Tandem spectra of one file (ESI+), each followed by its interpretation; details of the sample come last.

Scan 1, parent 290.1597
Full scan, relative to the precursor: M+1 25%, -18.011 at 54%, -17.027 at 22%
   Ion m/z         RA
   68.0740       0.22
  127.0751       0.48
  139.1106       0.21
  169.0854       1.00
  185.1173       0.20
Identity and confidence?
Composition C13H24NO6+; not identified further. Eluted at 247 s. Collision energy 30.
Peak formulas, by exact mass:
- 185.1173 = C10H17O3+ (loss of C3H7NO3)
- 169.0854 = C9H13O3+ (loss of C4H11NO3)
- 139.1106 = C9H15O+ (loss of C4H9NO5)
- 127.0751 = C7H11O2+ (loss of C6H13NO4)

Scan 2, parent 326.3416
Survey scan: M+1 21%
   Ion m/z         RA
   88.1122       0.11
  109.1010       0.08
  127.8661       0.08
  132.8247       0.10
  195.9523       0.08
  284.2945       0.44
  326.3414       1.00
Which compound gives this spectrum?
Composition C21H44NO+; not identified further. Eluted at 248 s. Collision energy 30.
Peak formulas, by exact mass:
- 326.3414 = C21H44NO+ (precursor)
- 284.2945 = C18H38NO+ (loss of C3H6)
- 109.1010 = C8H13+
- 88.1122 = C5H14N+

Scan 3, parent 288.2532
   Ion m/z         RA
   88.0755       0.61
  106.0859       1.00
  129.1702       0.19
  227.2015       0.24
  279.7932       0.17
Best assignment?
[M+H]+ of C16H33NO3: Lauryl diethanolamide, CCCCCCCCCCCC(=O)N(CCO)CCO, or an isomer much like it. Likely class: Fatty Acyls. Eluted at 245 s. Collision energy 30.
Chance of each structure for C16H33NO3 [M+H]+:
- Lauryl diethanolamide, CCCCCCCCCCCC(=O)N(CCO)CCO: 0.16
- something else: 0.84
Peak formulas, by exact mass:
- 106.0859 = C4H12NO2+ (loss of C12H22O)
- 88.0755 = C4H10NO+

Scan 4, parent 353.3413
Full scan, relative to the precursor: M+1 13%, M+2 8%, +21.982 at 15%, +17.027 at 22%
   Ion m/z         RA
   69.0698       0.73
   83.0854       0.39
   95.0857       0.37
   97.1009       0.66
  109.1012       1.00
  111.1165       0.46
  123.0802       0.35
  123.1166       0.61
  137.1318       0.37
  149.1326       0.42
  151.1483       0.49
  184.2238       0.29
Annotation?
C23H45O2+; most likely C23H44O2 as [M+H]+. No structure assigned. Eluted at 246 s. Collision energy 30.
Peak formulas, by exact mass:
- 151.1483 = C11H19+
- 149.1326 = C11H17+
- 137.1318 = C10H17+
- 123.1166 = C9H15+
- 123.0802 = C8H11O+
- 111.1165 = C8H15+
- 109.1012 = C8H13+
- 97.1009 = C7H13+
- 95.0857 = C7H11+
- 83.0854 = C6H11+
- 69.0698 = C5H9+

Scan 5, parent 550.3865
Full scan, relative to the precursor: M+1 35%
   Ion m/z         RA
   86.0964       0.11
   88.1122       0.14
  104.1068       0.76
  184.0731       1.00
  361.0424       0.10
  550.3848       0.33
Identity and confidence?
[M+H]+ of LPC 20:1, C28H56NO7P (rule-based lipid annotation). The chain is known only by its carbons and double bonds. Eluted at 248 s. Collision energy 30.
Peak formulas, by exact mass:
- 550.3848 = C28H57NO7P+ (precursor)
- 184.0731 = C5H15NO4P+
- 104.1068 = C5H14NO+
- 88.1122 = C5H14N+
- 86.0964 = C5H12N+

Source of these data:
Sample origin: Caenorhabditis elegans
Instrument: Thermo Orbitrap ID-X Tribrid
Method: positive mode lipidomics, C18
Medium: NGM plates with OP50, 51 mM NaCl
Genotype: wild type
Time: day 1 adult
Material: whole worms (day 1 adults)
Sample metadata: sample source: C.Elegans tissue
Dataset: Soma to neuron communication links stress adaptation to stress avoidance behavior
